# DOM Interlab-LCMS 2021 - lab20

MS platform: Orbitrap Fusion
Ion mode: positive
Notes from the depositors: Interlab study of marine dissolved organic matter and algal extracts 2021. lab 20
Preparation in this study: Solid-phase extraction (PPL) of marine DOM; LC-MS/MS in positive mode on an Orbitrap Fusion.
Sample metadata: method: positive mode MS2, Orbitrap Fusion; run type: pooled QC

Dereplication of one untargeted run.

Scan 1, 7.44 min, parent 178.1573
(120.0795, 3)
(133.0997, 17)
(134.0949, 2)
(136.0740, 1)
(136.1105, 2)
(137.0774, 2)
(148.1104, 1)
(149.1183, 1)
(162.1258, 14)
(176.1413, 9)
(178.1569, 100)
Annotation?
Likely formula C12H19N ([M+H]+, ion C12H20N+). (p = 0.98).
Structure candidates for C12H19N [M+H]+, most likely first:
- 2,6-Diisopropylaniline, CC(C)c1cccc(C(C)C)c1N: 31%
- something else: 69%
Peak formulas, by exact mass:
- m/z 178.1569 C12H20N+ precursor
- m/z 162.1258 C11H16N+
- m/z 148.1104 C10H14N+
- m/z 136.1105 C9H14N+
- m/z 134.0949 C9H12N+
- m/z 133.0997 C10H13+
- m/z 120.0795 C8H10N+

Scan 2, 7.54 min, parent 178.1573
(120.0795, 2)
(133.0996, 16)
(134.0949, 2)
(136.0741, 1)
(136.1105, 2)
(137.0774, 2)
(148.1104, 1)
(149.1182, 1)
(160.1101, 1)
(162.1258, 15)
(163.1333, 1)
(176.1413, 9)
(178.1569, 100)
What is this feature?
Likely formula C12H19N ([M+H]+, ion C12H20N+). Class: Benzene and substituted derivatives. (p = 0.98).
Structure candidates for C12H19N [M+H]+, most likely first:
- 2,6-Diisopropylaniline, CC(C)c1cccc(C(C)C)c1N: 31%
- something else: 69%
Peak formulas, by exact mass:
- m/z 178.1569 C12H20N+ precursor
- m/z 162.1258 C11H16N+
- m/z 148.1104 C10H14N+
- m/z 136.1105 C9H14N+
- m/z 134.0949 C9H12N+
- m/z 133.0996 C10H13+
- m/z 120.0795 C8H10N+

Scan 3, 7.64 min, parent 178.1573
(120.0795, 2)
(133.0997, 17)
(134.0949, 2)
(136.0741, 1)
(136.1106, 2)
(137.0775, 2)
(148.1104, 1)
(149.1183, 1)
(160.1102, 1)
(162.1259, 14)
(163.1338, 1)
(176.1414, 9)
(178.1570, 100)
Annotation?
Likely formula C12H19N ([M+H]+, ion C12H20N+). Class: Benzene and substituted derivatives. (p = 0.98).
Structure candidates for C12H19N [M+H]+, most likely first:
- 2,6-Diisopropylaniline, CC(C)c1cccc(C(C)C)c1N: 31%
- something else: 69%
Peak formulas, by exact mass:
- m/z 178.1570 C12H20N+ precursor
- m/z 162.1259 C11H16N+
- m/z 148.1104 C10H14N+
- m/z 136.1106 C9H14N+
- m/z 134.0949 C9H12N+
- m/z 133.0997 C10H13+
- m/z 120.0795 C8H10N+

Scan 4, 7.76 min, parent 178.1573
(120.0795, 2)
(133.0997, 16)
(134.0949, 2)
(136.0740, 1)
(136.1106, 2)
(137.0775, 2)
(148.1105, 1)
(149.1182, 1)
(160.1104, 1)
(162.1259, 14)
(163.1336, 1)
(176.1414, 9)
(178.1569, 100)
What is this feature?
Likely formula C12H19N ([M+H]+, ion C12H20N+). Class: Benzene and substituted derivatives. (p = 0.98).
Structure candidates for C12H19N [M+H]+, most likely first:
- 2,6-Diisopropylaniline, CC(C)c1cccc(C(C)C)c1N: 31%
- something else: 69%
Peak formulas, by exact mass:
- m/z 178.1569 C12H20N+ precursor
- m/z 162.1259 C11H16N+
- m/z 148.1105 C10H14N+
- m/z 136.1106 C9H14N+
- m/z 134.0949 C9H12N+
- m/z 133.0997 C10H13+
- m/z 120.0795 C8H10N+

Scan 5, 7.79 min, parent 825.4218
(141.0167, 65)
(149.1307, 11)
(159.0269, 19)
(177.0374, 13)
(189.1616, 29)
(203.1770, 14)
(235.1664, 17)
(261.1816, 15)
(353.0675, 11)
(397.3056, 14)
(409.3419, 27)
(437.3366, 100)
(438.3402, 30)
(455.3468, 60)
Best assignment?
Likely formula C42H64O16 ([M+H]+, ion C42H65O16+). Class: Prenol lipids. (p = 0.96).
Peak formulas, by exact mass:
- m/z 455.3468 C30H47O3+
- m/z 437.3366 C30H45O2+
- m/z 409.3419 C29H45O+
- m/z 397.3056 C27H41O2+
- m/z 353.0675 C12H17O12+
- m/z 261.1816 C17H25O2+
- m/z 235.1664 C15H23O2+
- m/z 203.1770 C15H23+
- m/z 189.1616 C14H21+
- m/z 177.0374 C6H9O6+
- m/z 159.0269 C6H7O5+
- m/z 149.1307 C11H17+
- m/z 141.0167 C6H5O4+

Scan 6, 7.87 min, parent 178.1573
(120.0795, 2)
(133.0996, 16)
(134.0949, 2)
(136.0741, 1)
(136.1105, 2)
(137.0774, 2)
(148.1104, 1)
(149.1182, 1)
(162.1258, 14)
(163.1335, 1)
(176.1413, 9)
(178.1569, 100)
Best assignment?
Likely formula C12H19N ([M+H]+, ion C12H20N+). Class: Benzene and substituted derivatives. (p = 0.98).
Structure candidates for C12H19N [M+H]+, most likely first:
- 2,6-Diisopropylaniline, CC(C)c1cccc(C(C)C)c1N: 31%
- something else: 69%
Peak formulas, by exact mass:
- m/z 178.1569 C12H20N+ precursor
- m/z 162.1258 C11H16N+
- m/z 148.1104 C10H14N+
- m/z 136.1105 C9H14N+
- m/z 134.0949 C9H12N+
- m/z 133.0996 C10H13+
- m/z 120.0795 C8H10N+

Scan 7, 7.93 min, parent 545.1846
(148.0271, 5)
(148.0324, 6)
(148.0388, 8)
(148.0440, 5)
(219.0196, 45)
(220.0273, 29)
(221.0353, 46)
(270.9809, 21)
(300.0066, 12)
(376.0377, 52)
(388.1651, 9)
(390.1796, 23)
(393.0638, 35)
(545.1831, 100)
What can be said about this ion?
Unknown.

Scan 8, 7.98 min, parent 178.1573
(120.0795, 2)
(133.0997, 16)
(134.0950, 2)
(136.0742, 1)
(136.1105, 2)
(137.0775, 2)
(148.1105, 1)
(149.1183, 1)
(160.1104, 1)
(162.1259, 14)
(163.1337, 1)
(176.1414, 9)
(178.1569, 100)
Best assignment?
Likely formula C12H19N ([M+H]+, ion C12H20N+). Class: Benzene and substituted derivatives. (p = 0.98).
Structure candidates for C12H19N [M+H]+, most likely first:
- 2,6-Diisopropylaniline, CC(C)c1cccc(C(C)C)c1N: 31%
- something else: 69%
Peak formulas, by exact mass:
- m/z 178.1569 C12H20N+ precursor
- m/z 162.1259 C11H16N+
- m/z 148.1105 C10H14N+
- m/z 136.1105 C9H14N+
- m/z 134.0950 C9H12N+
- m/z 133.0997 C10H13+
- m/z 120.0795 C8H10N+

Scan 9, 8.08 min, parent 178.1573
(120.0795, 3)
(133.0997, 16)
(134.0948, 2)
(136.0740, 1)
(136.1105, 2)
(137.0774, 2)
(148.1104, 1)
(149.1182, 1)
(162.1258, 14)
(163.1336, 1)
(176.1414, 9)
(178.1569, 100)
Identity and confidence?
Likely formula C12H19N ([M+H]+, ion C12H20N+). Class: Benzene and substituted derivatives. (p = 0.98).
Structure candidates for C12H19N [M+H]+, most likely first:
- 2,6-Diisopropylaniline, CC(C)c1cccc(C(C)C)c1N: 31%
- something else: 69%
Peak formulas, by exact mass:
- m/z 178.1569 C12H20N+ precursor
- m/z 162.1258 C11H16N+
- m/z 148.1104 C10H14N+
- m/z 136.1105 C9H14N+
- m/z 134.0948 C9H12N+
- m/z 133.0997 C10H13+
- m/z 120.0795 C8H10N+

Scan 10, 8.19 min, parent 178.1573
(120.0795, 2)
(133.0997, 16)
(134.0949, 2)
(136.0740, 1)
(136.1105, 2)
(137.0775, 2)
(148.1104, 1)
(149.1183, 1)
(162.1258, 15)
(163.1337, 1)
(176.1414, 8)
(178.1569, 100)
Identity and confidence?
Likely formula C12H19N ([M+H]+, ion C12H20N+). Class: Benzene and substituted derivatives. (p = 0.98).
Structure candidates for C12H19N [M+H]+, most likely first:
- 2,6-Diisopropylaniline, CC(C)c1cccc(C(C)C)c1N: 31%
- something else: 69%
Peak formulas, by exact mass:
- m/z 178.1569 C12H20N+ precursor
- m/z 162.1258 C11H16N+
- m/z 148.1104 C10H14N+
- m/z 136.1105 C9H14N+
- m/z 134.0949 C9H12N+
- m/z 133.0997 C10H13+
- m/z 120.0795 C8H10N+

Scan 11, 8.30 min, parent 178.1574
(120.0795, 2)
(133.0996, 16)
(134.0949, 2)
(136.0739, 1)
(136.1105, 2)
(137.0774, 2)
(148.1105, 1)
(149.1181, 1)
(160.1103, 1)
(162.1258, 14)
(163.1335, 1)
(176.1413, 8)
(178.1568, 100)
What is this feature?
Likely formula C12H19N ([M+H]+, ion C12H20N+). (p = 0.98).
Structure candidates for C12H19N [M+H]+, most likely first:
- 2,6-Diisopropylaniline, CC(C)c1cccc(C(C)C)c1N: 31%
- something else: 69%
Peak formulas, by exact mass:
- m/z 178.1568 C12H20N+ precursor
- m/z 162.1258 C11H16N+
- m/z 148.1105 C10H14N+
- m/z 136.1105 C9H14N+
- m/z 134.0949 C9H12N+
- m/z 133.0996 C10H13+
- m/z 120.0795 C8H10N+

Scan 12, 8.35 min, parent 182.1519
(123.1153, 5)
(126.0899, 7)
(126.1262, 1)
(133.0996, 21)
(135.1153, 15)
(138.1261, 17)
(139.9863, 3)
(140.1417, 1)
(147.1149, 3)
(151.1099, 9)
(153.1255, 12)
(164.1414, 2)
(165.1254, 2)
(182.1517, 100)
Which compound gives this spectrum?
The ion is C11H20NO+. (p = 0.99).
Peak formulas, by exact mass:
- m/z 182.1517 C11H20NO+ precursor
- m/z 165.1254 C11H17O+
- m/z 164.1414 C11H18N+
- m/z 153.1255 C10H17O+
- m/z 151.1099 C10H15O+
- m/z 147.1149 C11H15+
- m/z 140.1417 C9H18N+
- m/z 138.1261 C9H16N+
- m/z 135.1153 C10H15+
- m/z 133.0996 C10H13+
- m/z 126.1262 C8H16N+
- m/z 126.0899 C7H12NO+
- m/z 123.1153 C9H15+

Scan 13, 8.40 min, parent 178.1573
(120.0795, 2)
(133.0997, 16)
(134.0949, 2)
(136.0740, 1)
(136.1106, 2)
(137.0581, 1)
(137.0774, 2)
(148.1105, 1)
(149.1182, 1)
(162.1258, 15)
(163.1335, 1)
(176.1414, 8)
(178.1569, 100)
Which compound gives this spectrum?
Likely formula C12H19N ([M+H]+, ion C12H20N+). (p = 0.98).
Structure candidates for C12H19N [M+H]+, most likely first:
- 2,6-Diisopropylaniline, CC(C)c1cccc(C(C)C)c1N: 31%
- something else: 69%
Peak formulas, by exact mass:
- m/z 178.1569 C12H20N+ precursor
- m/z 162.1258 C11H16N+
- m/z 148.1105 C10H14N+
- m/z 136.1106 C9H14N+
- m/z 134.0949 C9H12N+
- m/z 133.0997 C10H13+
- m/z 120.0795 C8H10N+

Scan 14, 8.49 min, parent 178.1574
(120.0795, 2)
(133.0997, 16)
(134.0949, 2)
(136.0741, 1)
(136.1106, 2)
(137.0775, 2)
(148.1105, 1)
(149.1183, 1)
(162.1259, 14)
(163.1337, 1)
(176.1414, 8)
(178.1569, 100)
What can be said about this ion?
Likely formula C12H19N ([M+H]+, ion C12H20N+). Class: Benzene and substituted derivatives. (p = 0.98).
Structure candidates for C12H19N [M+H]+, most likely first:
- 2,6-Diisopropylaniline, CC(C)c1cccc(C(C)C)c1N: 31%
- something else: 69%
Peak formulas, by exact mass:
- m/z 178.1569 C12H20N+ precursor
- m/z 162.1259 C11H16N+
- m/z 148.1105 C10H14N+
- m/z 136.1106 C9H14N+
- m/z 134.0949 C9H12N+
- m/z 133.0997 C10H13+
- m/z 120.0795 C8H10N+

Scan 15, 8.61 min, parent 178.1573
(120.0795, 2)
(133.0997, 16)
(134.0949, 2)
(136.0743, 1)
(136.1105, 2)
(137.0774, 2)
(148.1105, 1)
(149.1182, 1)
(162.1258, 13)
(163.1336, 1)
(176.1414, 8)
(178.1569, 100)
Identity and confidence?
Likely formula C12H19N ([M+H]+, ion C12H20N+). Class: Benzene and substituted derivatives. (p = 0.98).
Structure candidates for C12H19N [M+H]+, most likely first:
- 2,6-Diisopropylaniline, CC(C)c1cccc(C(C)C)c1N: 31%
- something else: 69%
Peak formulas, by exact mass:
- m/z 178.1569 C12H20N+ precursor
- m/z 162.1258 C11H16N+
- m/z 148.1105 C10H14N+
- m/z 136.1105 C9H14N+
- m/z 134.0949 C9H12N+
- m/z 133.0997 C10H13+
- m/z 120.0795 C8H10N+

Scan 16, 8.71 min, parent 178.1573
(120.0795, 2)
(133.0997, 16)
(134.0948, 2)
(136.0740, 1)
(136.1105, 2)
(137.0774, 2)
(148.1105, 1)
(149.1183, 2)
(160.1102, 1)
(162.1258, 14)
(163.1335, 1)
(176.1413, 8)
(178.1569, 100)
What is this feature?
Likely formula C12H19N ([M+H]+, ion C12H20N+). Class: Benzene and substituted derivatives. (p = 0.98).
Structure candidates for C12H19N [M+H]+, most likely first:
- 2,6-Diisopropylaniline, CC(C)c1cccc(C(C)C)c1N: 31%
- something else: 69%
Peak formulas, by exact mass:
- m/z 178.1569 C12H20N+ precursor
- m/z 162.1258 C11H16N+
- m/z 149.1183 C10H15N+•
- m/z 148.1105 C10H14N+
- m/z 136.1105 C9H14N+
- m/z 134.0948 C9H12N+
- m/z 133.0997 C10H13+
- m/z 120.0795 C8H10N+

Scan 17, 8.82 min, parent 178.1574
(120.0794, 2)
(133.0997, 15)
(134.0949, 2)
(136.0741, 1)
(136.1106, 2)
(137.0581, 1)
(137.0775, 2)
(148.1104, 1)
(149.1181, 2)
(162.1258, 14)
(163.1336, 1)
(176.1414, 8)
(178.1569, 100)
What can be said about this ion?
Likely formula C12H19N ([M+H]+, ion C12H20N+). Class: Benzene and substituted derivatives. (p = 0.98).
Structure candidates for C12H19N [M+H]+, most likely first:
- 2,6-Diisopropylaniline, CC(C)c1cccc(C(C)C)c1N: 31%
- something else: 69%
Peak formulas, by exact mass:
- m/z 178.1569 C12H20N+ precursor
- m/z 162.1258 C11H16N+
- m/z 149.1181 C10H15N+•
- m/z 148.1104 C10H14N+
- m/z 136.1106 C9H14N+
- m/z 134.0949 C9H12N+
- m/z 133.0997 C10H13+
- m/z 120.0794 C8H10N+

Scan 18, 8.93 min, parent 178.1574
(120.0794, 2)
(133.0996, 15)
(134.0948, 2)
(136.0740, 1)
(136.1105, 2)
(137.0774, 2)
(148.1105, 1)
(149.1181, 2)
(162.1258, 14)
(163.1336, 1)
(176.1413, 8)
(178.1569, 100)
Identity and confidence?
Likely formula C12H19N ([M+H]+, ion C12H20N+). Class: Benzene and substituted derivatives. (p = 0.98).
Structure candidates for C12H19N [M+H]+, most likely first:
- 2,6-Diisopropylaniline, CC(C)c1cccc(C(C)C)c1N: 31%
- something else: 69%
Peak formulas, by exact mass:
- m/z 178.1569 C12H20N+ precursor
- m/z 162.1258 C11H16N+
- m/z 149.1181 C10H15N+•
- m/z 148.1105 C10H14N+
- m/z 136.1105 C9H14N+
- m/z 134.0948 C9H12N+
- m/z 133.0996 C10H13+
- m/z 120.0794 C8H10N+

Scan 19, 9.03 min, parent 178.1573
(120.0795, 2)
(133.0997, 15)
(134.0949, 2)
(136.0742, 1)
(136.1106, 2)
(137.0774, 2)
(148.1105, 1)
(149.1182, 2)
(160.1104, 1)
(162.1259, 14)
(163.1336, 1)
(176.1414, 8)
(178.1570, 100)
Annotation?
Likely formula C12H19N ([M+H]+, ion C12H20N+). Class: Benzene and substituted derivatives. (p = 0.98).
Structure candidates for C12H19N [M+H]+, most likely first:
- 2,6-Diisopropylaniline, CC(C)c1cccc(C(C)C)c1N: 31%
- something else: 69%
Peak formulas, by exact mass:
- m/z 178.1570 C12H20N+ precursor
- m/z 162.1259 C11H16N+
- m/z 149.1182 C10H15N+•
- m/z 148.1105 C10H14N+
- m/z 136.1106 C9H14N+
- m/z 134.0949 C9H12N+
- m/z 133.0997 C10H13+
- m/z 120.0795 C8H10N+

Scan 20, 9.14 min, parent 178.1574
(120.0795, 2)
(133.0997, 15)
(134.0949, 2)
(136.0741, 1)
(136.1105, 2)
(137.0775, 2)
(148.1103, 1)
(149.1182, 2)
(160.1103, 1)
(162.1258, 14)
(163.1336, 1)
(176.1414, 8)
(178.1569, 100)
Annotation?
Likely formula C12H19N ([M+H]+, ion C12H20N+). Class: Benzene and substituted derivatives. (p = 0.98).
Structure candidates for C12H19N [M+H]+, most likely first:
- 2,6-Diisopropylaniline, CC(C)c1cccc(C(C)C)c1N: 31%
- something else: 69%
Peak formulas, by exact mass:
- m/z 178.1569 C12H20N+ precursor
- m/z 162.1258 C11H16N+
- m/z 149.1182 C10H15N+•
- m/z 148.1103 C10H14N+
- m/z 136.1105 C9H14N+
- m/z 134.0949 C9H12N+
- m/z 133.0997 C10H13+
- m/z 120.0795 C8H10N+

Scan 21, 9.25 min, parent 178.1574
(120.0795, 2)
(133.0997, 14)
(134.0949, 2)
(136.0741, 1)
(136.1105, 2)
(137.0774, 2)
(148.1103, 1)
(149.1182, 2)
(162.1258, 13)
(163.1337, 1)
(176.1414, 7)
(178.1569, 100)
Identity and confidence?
Likely formula C12H19N ([M+H]+, ion C12H20N+). Class: Benzene and substituted derivatives. (p = 0.98).
Structure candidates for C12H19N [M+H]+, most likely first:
- 2,6-Diisopropylaniline, CC(C)c1cccc(C(C)C)c1N: 31%
- something else: 69%
Peak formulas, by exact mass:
- m/z 178.1569 C12H20N+ precursor
- m/z 162.1258 C11H16N+
- m/z 149.1182 C10H15N+•
- m/z 148.1103 C10H14N+
- m/z 136.1105 C9H14N+
- m/z 134.0949 C9H12N+
- m/z 133.0997 C10H13+
- m/z 120.0795 C8H10N+

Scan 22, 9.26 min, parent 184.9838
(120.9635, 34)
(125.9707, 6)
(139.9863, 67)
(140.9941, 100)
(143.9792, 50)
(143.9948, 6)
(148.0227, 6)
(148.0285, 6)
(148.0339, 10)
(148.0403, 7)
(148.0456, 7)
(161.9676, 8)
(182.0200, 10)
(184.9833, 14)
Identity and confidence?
Not annotated.

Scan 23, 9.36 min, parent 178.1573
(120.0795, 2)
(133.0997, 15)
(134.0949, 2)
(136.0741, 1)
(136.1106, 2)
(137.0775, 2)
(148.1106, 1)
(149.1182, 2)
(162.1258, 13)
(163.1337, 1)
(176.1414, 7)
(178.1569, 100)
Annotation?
Likely formula C12H19N ([M+H]+, ion C12H20N+). (p = 0.98).
Structure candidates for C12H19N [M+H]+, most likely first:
- 2,6-Diisopropylaniline, CC(C)c1cccc(C(C)C)c1N: 31%
- something else: 69%
Peak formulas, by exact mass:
- m/z 178.1569 C12H20N+ precursor
- m/z 162.1258 C11H16N+
- m/z 149.1182 C10H15N+•
- m/z 148.1106 C10H14N+
- m/z 136.1106 C9H14N+
- m/z 134.0949 C9H12N+
- m/z 133.0997 C10H13+
- m/z 120.0795 C8H10N+

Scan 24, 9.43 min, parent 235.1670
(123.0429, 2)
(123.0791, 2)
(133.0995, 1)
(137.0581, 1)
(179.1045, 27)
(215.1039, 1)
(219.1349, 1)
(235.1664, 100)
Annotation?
The ion is C15H23O2+. (p = 1.00).
Peak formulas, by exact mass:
- m/z 235.1664 C15H23O2+ precursor
- m/z 179.1045 C11H15O2+
- m/z 137.0581 C8H9O2+
- m/z 123.0791 C8H11O+
- m/z 123.0429 C7H7O2+

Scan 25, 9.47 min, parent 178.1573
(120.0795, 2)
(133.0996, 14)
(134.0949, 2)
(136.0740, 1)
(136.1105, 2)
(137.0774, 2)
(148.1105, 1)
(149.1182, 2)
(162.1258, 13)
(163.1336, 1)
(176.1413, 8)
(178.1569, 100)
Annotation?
Likely formula C12H19N ([M+H]+, ion C12H20N+). Class: Benzene and substituted derivatives. (p = 0.98).
Structure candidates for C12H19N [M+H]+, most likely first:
- 2,6-Diisopropylaniline, CC(C)c1cccc(C(C)C)c1N: 31%
- something else: 69%
Peak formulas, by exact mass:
- m/z 178.1569 C12H20N+ precursor
- m/z 162.1258 C11H16N+
- m/z 149.1182 C10H15N+•
- m/z 148.1105 C10H14N+
- m/z 136.1105 C9H14N+
- m/z 134.0949 C9H12N+
- m/z 133.0996 C10H13+
- m/z 120.0795 C8H10N+

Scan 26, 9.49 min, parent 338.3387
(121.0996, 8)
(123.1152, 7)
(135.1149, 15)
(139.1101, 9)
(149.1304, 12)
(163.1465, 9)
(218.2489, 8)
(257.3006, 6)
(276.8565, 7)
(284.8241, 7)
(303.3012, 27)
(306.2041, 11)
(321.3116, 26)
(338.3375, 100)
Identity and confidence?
Lipid FA 22:1 amide (C22H43NO, [M+H]+); chains and positions are not fixed. (p = 0.91).
Peak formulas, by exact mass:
- m/z 338.3375 C22H44NO+ precursor
- m/z 321.3116 C22H41O+
- m/z 303.3012 C22H39+
- m/z 163.1465 C12H19+
- m/z 149.1304 C11H17+
- m/z 139.1101 C9H15O+
- m/z 135.1149 C10H15+
- m/z 123.1152 C9H15+
- m/z 121.0996 C9H13+

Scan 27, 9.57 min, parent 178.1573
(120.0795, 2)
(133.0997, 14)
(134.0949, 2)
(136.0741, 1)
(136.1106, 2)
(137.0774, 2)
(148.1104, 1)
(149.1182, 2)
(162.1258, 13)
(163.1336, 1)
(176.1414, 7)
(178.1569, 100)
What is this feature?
Likely formula C12H19N ([M+H]+, ion C12H20N+). Class: Benzene and substituted derivatives. (p = 0.98).
Structure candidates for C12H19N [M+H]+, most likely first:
- 2,6-Diisopropylaniline, CC(C)c1cccc(C(C)C)c1N: 31%
- something else: 69%
Peak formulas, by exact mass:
- m/z 178.1569 C12H20N+ precursor
- m/z 162.1258 C11H16N+
- m/z 149.1182 C10H15N+•
- m/z 148.1104 C10H14N+
- m/z 136.1106 C9H14N+
- m/z 134.0949 C9H12N+
- m/z 133.0997 C10H13+
- m/z 120.0795 C8H10N+

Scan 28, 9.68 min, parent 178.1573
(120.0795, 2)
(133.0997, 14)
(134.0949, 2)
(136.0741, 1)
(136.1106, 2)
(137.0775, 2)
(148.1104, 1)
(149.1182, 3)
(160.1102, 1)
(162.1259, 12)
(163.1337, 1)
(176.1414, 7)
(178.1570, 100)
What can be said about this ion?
Likely formula C12H19N ([M+H]+, ion C12H20N+). Class: Benzene and substituted derivatives. (p = 0.98).
Structure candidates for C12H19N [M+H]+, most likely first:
- 2,6-Diisopropylaniline, CC(C)c1cccc(C(C)C)c1N: 31%
- something else: 69%
Peak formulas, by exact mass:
- m/z 178.1570 C12H20N+ precursor
- m/z 162.1259 C11H16N+
- m/z 149.1182 C10H15N+•
- m/z 148.1104 C10H14N+
- m/z 136.1106 C9H14N+
- m/z 134.0949 C9H12N+
- m/z 133.0997 C10H13+
- m/z 120.0795 C8H10N+

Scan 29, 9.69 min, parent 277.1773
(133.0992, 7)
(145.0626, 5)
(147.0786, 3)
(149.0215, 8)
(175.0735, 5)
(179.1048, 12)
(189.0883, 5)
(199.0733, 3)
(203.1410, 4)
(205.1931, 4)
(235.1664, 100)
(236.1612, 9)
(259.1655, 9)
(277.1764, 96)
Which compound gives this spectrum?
The ion is C17H25O3+. (p = 1.00).
Peak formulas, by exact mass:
- m/z 277.1764 C17H25O3+ precursor
- m/z 259.1655 C17H23O2+
- m/z 235.1664 C15H23O2+
- m/z 205.1931 C15H25+
- m/z 203.1410 C14H19O+
- m/z 189.0883 C12H13O2+
- m/z 179.1048 C11H15O2+
- m/z 175.0735 C11H11O2+
- m/z 149.0215 C8H5O3+
- m/z 145.0626 C10H9O+
- m/z 133.0992 C10H13+

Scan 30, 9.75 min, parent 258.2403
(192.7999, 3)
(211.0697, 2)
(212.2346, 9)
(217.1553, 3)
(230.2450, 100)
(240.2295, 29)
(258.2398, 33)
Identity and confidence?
Likely formula C15H31NO2 ([M+H]+, ion C15H32NO2+). (p = 0.93).
Peak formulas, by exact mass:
- m/z 258.2398 C15H32NO2+ precursor
- m/z 240.2295 C15H30NO+
- m/z 230.2450 C14H32NO+
- m/z 212.2346 C14H30N+
